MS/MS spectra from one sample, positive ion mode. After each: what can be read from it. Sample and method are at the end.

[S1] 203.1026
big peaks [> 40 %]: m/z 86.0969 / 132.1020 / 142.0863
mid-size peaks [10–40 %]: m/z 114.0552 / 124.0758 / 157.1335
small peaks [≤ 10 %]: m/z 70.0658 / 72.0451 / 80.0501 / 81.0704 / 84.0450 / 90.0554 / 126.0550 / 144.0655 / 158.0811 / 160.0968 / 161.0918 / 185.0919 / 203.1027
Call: The ion is C8H15N2O4+. Estimated probability 1.00. Eluted at 2.9 min.
Possible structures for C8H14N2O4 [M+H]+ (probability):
0.12 2-[[(2S)-2-acetamidopropanoyl]amino]propanoic acid, CC(=O)NC(C)C(=O)NC(C)C(=O)O
0.04 2-(3-acetamidopropanoylamino)propanoic acid, CC(=O)NCCC(=O)NC(C)C(=O)O (in silico)
0.84 other
Peaks:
m/z 72.0451 C3H6NO+
m/z 86.0969 C5H12N+
m/z 114.0552 C5H8NO2+ (loss of C3H7NO2)
m/z 124.0758 C7H10NO+ (loss of CH5NO3)
m/z 132.1020 C6H14NO2+ (loss of C2HNO2)
m/z 142.0863 C7H12NO2+ (loss of CH3NO2)
m/z 203.1027 precursor

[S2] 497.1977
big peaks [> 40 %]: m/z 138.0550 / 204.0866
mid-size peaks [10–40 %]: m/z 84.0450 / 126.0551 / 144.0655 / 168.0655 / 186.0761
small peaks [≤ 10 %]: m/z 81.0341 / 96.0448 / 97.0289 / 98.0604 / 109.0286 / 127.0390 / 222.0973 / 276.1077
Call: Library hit: (NAG)(NAM)-None; C19H32N2O13; [M+H]+; CC(=O)NC1C(OC2C(CO)OC(O)C(NC(C)=O)C2OC(C)C(=O)O)OC(CO)C(O)C1O. Eluted at 2.9 min.
Peaks:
m/z 84.0450 C4H6NO+
m/z 98.0604 C5H8NO+
m/z 126.0551 C6H8NO2+
m/z 138.0550 C7H8NO2+
m/z 144.0655 C6H10NO3+
m/z 168.0655 C8H10NO3+
m/z 186.0761 C8H12NO4+
m/z 204.0866 C8H14NO5+ HexNAc oxonium
m/z 276.1077 C11H18NO7+

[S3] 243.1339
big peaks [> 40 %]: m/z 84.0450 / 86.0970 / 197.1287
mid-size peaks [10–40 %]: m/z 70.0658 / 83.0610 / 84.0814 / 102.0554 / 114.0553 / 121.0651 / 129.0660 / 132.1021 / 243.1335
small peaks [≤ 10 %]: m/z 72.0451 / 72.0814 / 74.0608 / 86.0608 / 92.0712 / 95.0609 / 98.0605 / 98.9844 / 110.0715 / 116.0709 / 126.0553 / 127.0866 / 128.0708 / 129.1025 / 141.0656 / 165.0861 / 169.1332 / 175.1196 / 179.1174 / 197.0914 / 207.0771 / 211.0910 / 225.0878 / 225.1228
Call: The ion is C11H19N2O4+. Estimated probability 1.00. Eluted at 3.0 min.
Peaks:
m/z 70.0658 C4H8N+
m/z 72.0814 C4H10N+
m/z 74.0608 C3H8NO+
m/z 83.0610 C4H7N2+
m/z 84.0450 C4H6NO+
m/z 84.0814 C5H10N+
m/z 86.0970 C5H12N+
m/z 92.0712 C3H10NO2+
m/z 95.0609 C5H7N2+
m/z 102.0554 C4H8NO2+
m/z 114.0553 C5H8NO2+
m/z 121.0651 C8H9O+
m/z 128.0708 C6H10NO2+
m/z 129.0660 C5H9N2O2+
m/z 132.1021 C6H14NO2+
m/z 197.0914 C9H13N2O3+ (loss of C2H6O)
m/z 197.1287 C10H17N2O2+ (loss of CH2O2)
m/z 225.1228 C11H17N2O3+ (loss of H2O)
m/z 243.1335 precursor

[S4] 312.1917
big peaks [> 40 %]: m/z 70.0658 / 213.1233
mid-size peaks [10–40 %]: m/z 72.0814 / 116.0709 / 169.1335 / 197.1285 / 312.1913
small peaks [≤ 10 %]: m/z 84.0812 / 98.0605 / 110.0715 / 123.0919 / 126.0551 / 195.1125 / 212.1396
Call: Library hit: Val-pro-pro; C15H25N3O4; [M+H]+; CC(C)C(N)C(=O)N1CCCC1C(=O)N1CCCC1C(=O)O. Eluted at 3.1 min.
Peaks:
m/z 70.0658 C4H8N+ pyrrolinium (proline/pyrrolidine immonium)
m/z 72.0814 C4H10N+ valine immonium
m/z 116.0709 C5H10NO2+
m/z 169.1335 C9H17N2O+
m/z 197.1285 C10H17N2O2+
m/z 213.1233 C10H17N2O3+ (loss of C5H9NO)
m/z 312.1913 precursor

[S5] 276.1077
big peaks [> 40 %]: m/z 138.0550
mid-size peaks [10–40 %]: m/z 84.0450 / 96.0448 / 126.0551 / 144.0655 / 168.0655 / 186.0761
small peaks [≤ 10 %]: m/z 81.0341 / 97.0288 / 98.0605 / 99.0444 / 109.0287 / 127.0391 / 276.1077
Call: The ion is C11H18NO7+. Estimated probability 1.00. Eluted at 3.1 min.
Peaks:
m/z 84.0450 C4H6NO+
m/z 96.0448 C5H6NO+
m/z 98.0605 C5H8NO+
m/z 109.0287 C6H5O2+
m/z 126.0551 C6H8NO2+
m/z 138.0550 C7H8NO2+
m/z 144.0655 C6H10NO3+
m/z 168.0655 C8H10NO3+
m/z 186.0761 C8H12NO4+ (loss of C3H6O3)
m/z 276.1077 precursor

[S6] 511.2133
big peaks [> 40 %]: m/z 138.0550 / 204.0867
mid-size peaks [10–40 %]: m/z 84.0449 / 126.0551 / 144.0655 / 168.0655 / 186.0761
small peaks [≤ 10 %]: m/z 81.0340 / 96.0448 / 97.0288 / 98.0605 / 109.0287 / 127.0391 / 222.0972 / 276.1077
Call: The ion is C20H35N2O13+. Likely class: Organooxygen compounds. Estimated probability 1.00. Eluted at 3.2 min.
Peaks:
m/z 84.0449 C4H6NO+
m/z 96.0448 C5H6NO+
m/z 98.0605 C5H8NO+
m/z 126.0551 C6H8NO2+
m/z 138.0550 C7H8NO2+
m/z 144.0655 C6H10NO3+
m/z 168.0655 C8H10NO3+
m/z 186.0761 C8H12NO4+
m/z 204.0867 C8H14NO5+
m/z 276.1077 C11H18NO7+

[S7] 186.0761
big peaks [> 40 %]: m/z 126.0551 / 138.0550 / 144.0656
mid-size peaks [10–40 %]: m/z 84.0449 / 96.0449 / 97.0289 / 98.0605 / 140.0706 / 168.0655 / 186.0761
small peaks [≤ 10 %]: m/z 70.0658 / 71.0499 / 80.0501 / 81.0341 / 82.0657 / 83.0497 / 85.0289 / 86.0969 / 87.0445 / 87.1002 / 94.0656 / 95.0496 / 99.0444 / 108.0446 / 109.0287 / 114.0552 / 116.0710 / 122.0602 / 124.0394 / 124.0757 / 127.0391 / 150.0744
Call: The ion is C8H12NO4+. Estimated probability 1.00. Eluted at 3.2 min.
Peaks:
m/z 70.0658 C4H8N+
m/z 81.0341 C5H5O+
m/z 84.0449 C4H6NO+
m/z 94.0656 C6H8N+ (loss of C2H4O4)
m/z 96.0449 C5H6NO+ (loss of C3H6O3)
m/z 97.0289 C5H5O2+ (loss of C3H7NO2)
m/z 98.0605 C5H8NO+ (loss of C3H4O3)
m/z 109.0287 C6H5O2+ (loss of C2H7NO2)
m/z 114.0552 C5H8NO2+ (loss of C3H4O2)
m/z 122.0602 C7H8NO+ (loss of CH2O2 + H2O)
m/z 126.0551 C6H8NO2+ (loss of C2H4O2)
m/z 138.0550 C7H8NO2+ (loss of CH4O2)
m/z 140.0706 C7H10NO2+ (loss of CH2O2)
m/z 144.0656 C6H10NO3+ (loss of C2H2O)
m/z 168.0655 C8H10NO3+ (loss of H2O)
m/z 186.0761 precursor

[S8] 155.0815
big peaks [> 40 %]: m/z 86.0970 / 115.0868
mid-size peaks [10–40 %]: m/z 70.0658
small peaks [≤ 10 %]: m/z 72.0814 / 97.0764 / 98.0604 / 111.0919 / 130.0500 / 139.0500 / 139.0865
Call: The ion is C7H11N2O2+. Estimated probability 0.99. Eluted at 3.3 min.
Peaks:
m/z 70.0658 C4H8N+ (loss of C3H3NO2)
m/z 98.0604 C5H8NO+ (loss of C2H3NO)

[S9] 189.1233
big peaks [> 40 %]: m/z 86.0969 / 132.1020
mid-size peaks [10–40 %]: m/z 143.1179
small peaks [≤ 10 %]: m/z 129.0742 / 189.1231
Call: C8H17N2O3+; most likely C8H16N2O3 as [M+H]+. No structure assigned. Estimated probability 0.98. Eluted at 3.4 min.
Possible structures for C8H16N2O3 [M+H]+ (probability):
0.16 Gly-Ile, CCC(C)C(NC(=O)CN)C(=O)O
0.12 Gly-Leu, CC(C)CC(NC(=O)CN)C(=O)O
0.72 other
Peaks:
m/z 86.0969 C5H12N+
m/z 132.1020 C6H14NO2+ (loss of C2H3NO)
m/z 143.1179 C7H15N2O+ (loss of CH2O2)
m/z 189.1231 precursor

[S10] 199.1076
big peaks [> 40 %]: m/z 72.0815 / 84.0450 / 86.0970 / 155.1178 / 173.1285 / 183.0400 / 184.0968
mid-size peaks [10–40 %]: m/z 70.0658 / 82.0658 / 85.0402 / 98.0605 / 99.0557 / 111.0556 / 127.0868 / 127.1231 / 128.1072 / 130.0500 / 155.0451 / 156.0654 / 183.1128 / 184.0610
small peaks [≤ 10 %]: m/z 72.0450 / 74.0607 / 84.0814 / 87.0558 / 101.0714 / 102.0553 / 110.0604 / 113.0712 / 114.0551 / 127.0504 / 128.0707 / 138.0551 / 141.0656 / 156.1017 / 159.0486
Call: The ion is C9H15N2O3+. Estimated probability 0.99. Eluted at 3.4 min.
Peaks:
m/z 70.0658 C4H8N+
m/z 72.0450 C3H6NO+
m/z 72.0815 C4H10N+
m/z 74.0607 C3H8NO+
m/z 82.0658 C5H8N+
m/z 84.0450 C4H6NO+
m/z 84.0814 C5H10N+
m/z 85.0402 C3H5N2O+
m/z 86.0970 C5H12N+
m/z 87.0558 C3H7N2O+
m/z 98.0605 C5H8NO+
m/z 99.0557 C4H7N2O+
m/z 101.0714 C4H9N2O+ (loss of C5H6O2)
m/z 102.0553 C4H8NO2+ (loss of C5H7NO)
m/z 110.0604 C6H8NO+ (loss of C3H7NO2)
m/z 111.0556 C5H7N2O+ (loss of C4H8O2)
m/z 113.0712 C5H9N2O+ (loss of C4H6O2)
m/z 114.0551 C5H8NO2+ (loss of C4H7NO)
m/z 127.0504 C5H7N2O2+ (loss of C4H8O)
m/z 127.0868 C6H11N2O+ (loss of C3H4O2)
m/z 127.1231 C7H15N2+ (loss of C2O3)
m/z 128.0707 C6H10NO2+ (loss of C3H5NO)
m/z 128.1072 C7H14NO+ (loss of C2HNO2)
m/z 130.0500 C5H8NO3+ (loss of C4H7N)
m/z 138.0551 C7H8NO2+ (loss of C2H7NO)
m/z 141.0656 C6H9N2O2+ (loss of C3H6O)
m/z 155.0451 C6H7N2O3+ (loss of C3H8)
m/z 155.1178 C8H15N2O+ (loss of CO2)
m/z 156.0654 C7H10NO3+ (loss of C2H5N)
m/z 156.1017 C8H14NO2+ (loss of HNCO)

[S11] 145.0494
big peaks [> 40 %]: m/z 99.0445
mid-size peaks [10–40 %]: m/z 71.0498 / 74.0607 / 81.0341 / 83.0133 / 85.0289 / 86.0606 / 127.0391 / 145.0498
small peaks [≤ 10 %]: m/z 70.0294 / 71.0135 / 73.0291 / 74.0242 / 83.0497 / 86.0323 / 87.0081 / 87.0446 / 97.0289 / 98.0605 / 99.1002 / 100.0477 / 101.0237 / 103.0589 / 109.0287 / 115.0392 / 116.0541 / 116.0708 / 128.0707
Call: The ion is C6H9O4+. Estimated probability 1.00. Eluted at 3.5 min.
Peaks:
m/z 71.0135 C3H3O2+ (loss of C3H6O2)
m/z 71.0498 C4H7O+ (loss of C2H2O3)
m/z 81.0341 C5H5O+ (loss of CH2O2 + H2O)
m/z 83.0133 C4H3O2+ (loss of C2H6O2)
m/z 85.0289 C4H5O2+ (loss of C2H4O2)
m/z 97.0289 C5H5O2+ (loss of CH4O2)
m/z 99.0445 C5H7O2+ (loss of CH2O2)
m/z 101.0237 C4H5O3+ (loss of C2H4O)
m/z 127.0391 C6H7O3+ (loss of H2O)
m/z 145.0498 precursor

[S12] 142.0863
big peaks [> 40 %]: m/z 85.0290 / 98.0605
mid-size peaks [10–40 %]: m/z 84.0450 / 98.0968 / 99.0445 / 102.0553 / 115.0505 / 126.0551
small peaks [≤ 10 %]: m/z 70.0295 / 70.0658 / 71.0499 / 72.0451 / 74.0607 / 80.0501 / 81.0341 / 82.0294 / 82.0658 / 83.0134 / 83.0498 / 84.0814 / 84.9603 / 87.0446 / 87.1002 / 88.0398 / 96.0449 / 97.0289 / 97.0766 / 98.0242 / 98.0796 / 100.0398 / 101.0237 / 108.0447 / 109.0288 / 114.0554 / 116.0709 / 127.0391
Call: The ion is C7H12NO2+. Estimated probability 0.94. Eluted at 3.5 min.
Peaks:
m/z 70.0658 C4H8N+ (loss of C3H4O2)
m/z 71.0499 C4H7O+ (loss of C3H5NO)
m/z 72.0451 C3H6NO+ (loss of C4H6O)
m/z 74.0607 C3H8NO+ (loss of C4H4O)
m/z 80.0501 C5H6N+ (loss of C2H6O2)
m/z 81.0341 C5H5O+ (loss of C2H7NO)
m/z 84.0450 C4H6NO+ (loss of C3H6O)
m/z 85.0290 C4H5O2+ (loss of C3H7N)
m/z 96.0449 C5H6NO+ (loss of C2H6O)
m/z 97.0289 C5H5O2+ (loss of C2H7N)
m/z 98.0242 C4H4NO2+ (loss of C3H8)
m/z 98.0605 C5H8NO+ (loss of C2H4O)
m/z 98.0968 C6H12N+ (loss of CO2)
m/z 99.0445 C5H7O2+ (loss of C2H5N)
m/z 102.0553 C4H8NO2+ (loss of C3H4)
m/z 126.0551 C6H8NO2+ (loss of CH4)

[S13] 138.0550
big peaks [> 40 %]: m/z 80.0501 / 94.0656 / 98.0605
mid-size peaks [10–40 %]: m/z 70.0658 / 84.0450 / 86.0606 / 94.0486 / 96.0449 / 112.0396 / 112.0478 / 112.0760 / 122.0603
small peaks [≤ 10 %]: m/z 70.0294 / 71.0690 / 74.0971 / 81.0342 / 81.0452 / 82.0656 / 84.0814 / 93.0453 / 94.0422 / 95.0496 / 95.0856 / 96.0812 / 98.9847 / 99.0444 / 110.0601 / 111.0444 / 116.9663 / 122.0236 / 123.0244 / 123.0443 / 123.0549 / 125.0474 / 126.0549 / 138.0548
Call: The ion is C7H8NO2+. May be an in-source fragment. Estimated probability 0.94. Eluted at 3.7 min.
Peaks:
m/z 80.0501 C5H6N+ (loss of C2H2O2)
m/z 81.0342 C5H5O+ (loss of C2H3NO)
m/z 84.0450 C4H6NO+ (loss of C3H2O)
m/z 94.0656 C6H8N+ (loss of CO2)
m/z 96.0449 C5H6NO+ (loss of C2H2O)
m/z 112.0396 C5H6NO2+ (loss of C2H2)
m/z 138.0548 precursor

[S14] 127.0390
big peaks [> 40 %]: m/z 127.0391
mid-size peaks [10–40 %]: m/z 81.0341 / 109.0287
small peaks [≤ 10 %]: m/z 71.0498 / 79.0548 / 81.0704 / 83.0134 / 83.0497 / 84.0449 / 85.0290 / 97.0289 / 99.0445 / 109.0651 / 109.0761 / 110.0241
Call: Level 3: related to the [M+H-H2O]+ ion of 3,4-dihydroxyphenylglycol, OCC(O)c1ccc(O)c(O)c1, with -C2H2 (-26.0157 Da). (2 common, 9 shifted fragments) Ion formula C6H7O3+. Treat the relationship as a lead only. Eluted at 3.7 min.
Peaks:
m/z 71.0498 C4H7O+ (loss of C2O2)
m/z 81.0341 C5H5O+ (loss of CH2O2)
m/z 83.0134 C4H3O2+ (loss of C2H4O)
m/z 83.0497 C5H7O+ (loss of CO2)
m/z 85.0290 C4H5O2+ (loss of C2H2O)
m/z 97.0289 C5H5O2+ (loss of CH2O)
m/z 99.0445 C5H7O2+ (loss of CO)
m/z 109.0287 C6H5O2+ (loss of H2O)
m/z 127.0391 precursor

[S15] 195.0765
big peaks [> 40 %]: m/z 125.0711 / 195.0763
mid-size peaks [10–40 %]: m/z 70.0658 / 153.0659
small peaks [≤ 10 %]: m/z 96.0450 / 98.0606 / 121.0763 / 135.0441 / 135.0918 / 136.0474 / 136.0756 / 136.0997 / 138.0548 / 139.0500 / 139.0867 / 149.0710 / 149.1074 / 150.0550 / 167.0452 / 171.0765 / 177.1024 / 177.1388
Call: The ion is C9H11N2O3+. Estimated probability 1.00. Eluted at 3.8 min.
Peaks:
m/z 70.0658 C4H8N+
m/z 125.0711 C6H9N2O+ (loss of C3H2O2)
m/z 153.0659 C7H9N2O2+ (loss of C2H2O)
m/z 167.0452 C7H7N2O3+ (loss of C2H4)
m/z 195.0763 precursor

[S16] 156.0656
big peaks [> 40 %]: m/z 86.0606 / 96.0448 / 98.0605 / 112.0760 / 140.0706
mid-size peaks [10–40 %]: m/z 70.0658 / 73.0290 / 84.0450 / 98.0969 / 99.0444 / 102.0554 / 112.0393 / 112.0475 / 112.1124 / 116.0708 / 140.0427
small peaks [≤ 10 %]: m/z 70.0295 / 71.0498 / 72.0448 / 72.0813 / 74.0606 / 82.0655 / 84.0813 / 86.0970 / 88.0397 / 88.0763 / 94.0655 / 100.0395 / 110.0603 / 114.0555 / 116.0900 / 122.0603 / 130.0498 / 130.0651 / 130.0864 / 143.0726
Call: The ion is C7H10NO3+. Estimated probability 1.00. Eluted at 3.9 min.
Peaks:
m/z 70.0295 C3H4NO+ (loss of C4H6O2)
m/z 70.0658 C4H8N+ (loss of C3H2O3)
m/z 71.0498 C4H7O+ (loss of C3H3NO2)
m/z 73.0290 C3H5O2+ (loss of C4H5NO)
m/z 74.0606 C3H8NO+ (loss of C4H2O2)
m/z 82.0655 C5H8N+ (loss of C2H2O3)
m/z 84.0450 C4H6NO+ (loss of C3H4O2)
m/z 84.0813 C5H10N+ (loss of C2O3)
m/z 86.0606 C4H8NO+ (loss of C3H2O2)
m/z 88.0397 C3H6NO2+ (loss of C4H4O)
m/z 94.0655 C6H8N+ (loss of CH2O3)
m/z 96.0448 C5H6NO+ (loss of C2H4O2)
m/z 98.0605 C5H8NO+ (loss of C2H2O2)
m/z 99.0444 C5H7O2+ (loss of C2H3NO)
m/z 100.0395 C4H6NO2+ (loss of C3H4O)
m/z 102.0554 C4H8NO2+ (loss of C3H2O)
m/z 112.0393 C5H6NO2+ (loss of C2H4O)
m/z 112.0760 C6H10NO+ (loss of CO2)
m/z 114.0555 C5H8NO2+ (loss of C2H2O)
m/z 130.0498 C5H8NO3+ (loss of C2H2)

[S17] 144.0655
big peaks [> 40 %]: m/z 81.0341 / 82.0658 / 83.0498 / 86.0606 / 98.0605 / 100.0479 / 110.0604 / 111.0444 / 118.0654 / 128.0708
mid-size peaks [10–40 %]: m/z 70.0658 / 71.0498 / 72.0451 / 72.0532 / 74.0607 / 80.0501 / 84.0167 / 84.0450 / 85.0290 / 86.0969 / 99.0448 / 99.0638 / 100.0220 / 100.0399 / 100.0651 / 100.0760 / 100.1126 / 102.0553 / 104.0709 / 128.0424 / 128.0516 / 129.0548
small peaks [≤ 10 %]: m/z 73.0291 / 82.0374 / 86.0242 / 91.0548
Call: The ion is C6H10NO3+. Estimated probability 0.99. Eluted at 4.0 min.
Peaks:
m/z 70.0658 C4H8N+ (loss of C2H2O3)
m/z 71.0498 C4H7O+ (loss of C2H3NO2)
m/z 72.0451 C3H6NO+ (loss of C3H4O2)
m/z 73.0291 C3H5O2+ (loss of C3H5NO)
m/z 74.0607 C3H8NO+ (loss of C3H2O2)
m/z 80.0501 C5H6N+ (loss of CH2O2 + H2O)
m/z 81.0341 C5H5O+ (loss of CH5NO2)
m/z 82.0658 C5H8N+ (loss of CH2O3)
m/z 83.0498 C5H7O+ (loss of CH3NO2)
m/z 84.0450 C4H6NO+ (loss of C2H4O2)
m/z 85.0290 C4H5O2+ (loss of C2H5NO)
m/z 86.0242 C3H4NO2+ (loss of C3H6O)
m/z 86.0606 C4H8NO+ (loss of C2H2O2)
m/z 98.0605 C5H8NO+ (loss of CH2O2)
m/z 99.0448 C5H7O2+ (loss of CH3NO)
m/z 100.0399 C4H6NO2+ (loss of C2H4O)
m/z 100.0760 C5H10NO+ (loss of CO2)
m/z 102.0553 C4H8NO2+ (loss of C2H2O)

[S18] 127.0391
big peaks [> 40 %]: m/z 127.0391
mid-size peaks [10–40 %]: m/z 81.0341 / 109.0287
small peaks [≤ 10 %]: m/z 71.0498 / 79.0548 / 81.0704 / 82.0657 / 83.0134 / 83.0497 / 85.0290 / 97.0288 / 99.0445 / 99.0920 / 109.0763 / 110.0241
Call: The ion is C6H7O3+. Estimated probability 1.00. Eluted at 4.2 min.
Peaks:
m/z 71.0498 C4H7O+ (loss of C2O2)
m/z 81.0341 C5H5O+ (loss of CH2O2)
m/z 83.0134 C4H3O2+ (loss of C2H4O)
m/z 83.0497 C5H7O+ (loss of CO2)
m/z 85.0290 C4H5O2+ (loss of C2H2O)
m/z 97.0288 C5H5O2+ (loss of CH2O)
m/z 99.0445 C5H7O2+ (loss of CO)
m/z 109.0287 C6H5O2+ (loss of H2O)
m/z 127.0391 precursor

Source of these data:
Organism or sample type: Streptomyces clavuligerus
Mass spectrometer: Q Exactive
Extract: methanol
Genotype: nocE overexpression
Dataset: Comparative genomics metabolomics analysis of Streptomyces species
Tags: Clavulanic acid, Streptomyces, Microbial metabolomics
